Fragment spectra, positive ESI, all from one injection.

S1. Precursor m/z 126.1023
Minor (4 to 15%) at m/z 97.076 [C5H9N2+].
Major (15 to 50%) at m/z 126.102 [precursor].
Dominant (over 50%) at m/z 108.011, 109.076 [C6H9N2+].
Which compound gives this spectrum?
Ion C6H12N3+, likely [M+H]+ of C6H11N3; structure open. Estimated probability 0.95. tR 0.6 min.

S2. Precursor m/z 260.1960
Trace (up to 4%) at m/z 60.081 [C3H10N+], 86.096 [C5H12N+], 89.071 [C3H9N2O+], 104.107 [C5H14NO+], 110.096 [C7H12N+], 140.106 [C8H14NO+], 155.118 [C8H15N2O+], 157.133 [C8H17N2O+], 167.980, 175.144 [C8H19N2O2+], 184.096, 189.160 [C9H21N2O2+], 198.974, 199.990, 214.006, 229.154 [C11H21N2O3+].
Minor (4 to 15%) at m/z 80.948, 82.945, 84.081 [C5H10N+], 100.076 [C5H10NO+], 130.086 [C6H12NO2+], 134.019, 171.149 [C9H19N2O+], 172.097 [C8H14NO3+], 201.123 [C9H17N2O3+], 243.170 [C12H23N2O3+].
Major (15 to 50%) at m/z 144.102 [C7H14NO2+].
Dominant (over 50%) at m/z 260.196 [precursor].
What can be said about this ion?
Ion C12H26N3O3+, likely [M]+ of C12H26N3O3; structure open. Estimated probability 0.85. tR 0.6 min.
Possible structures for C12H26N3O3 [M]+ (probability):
C[N+](C)(C)CCCCC(NC(=O)CCN)C(=O)O (in silico) 0.16
other 0.84

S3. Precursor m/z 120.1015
Trace (up to 4%) at m/z 84.044.
Minor (4 to 15%) at m/z 58.065 [C3H8N+], 84.081 [C5H10N+], 102.091 [C5H12NO+], 120.102 [precursor].
Major (15 to 50%) at m/z 102.055.
Dominant (over 50%) at m/z 56.050 [C3H6N+], 74.060 [C3H8NO+].
Which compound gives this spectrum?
Ion formula C5H14NO2+; adduct and structure open. Estimated probability 1.00. tR 0.6 min.

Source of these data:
Source: Panthera tigris
Instrument: Q Exactive
Sample metadata: material: feces; extract: 50% methanol; method: LC-MS/MS, Q Exactive, DDA
Data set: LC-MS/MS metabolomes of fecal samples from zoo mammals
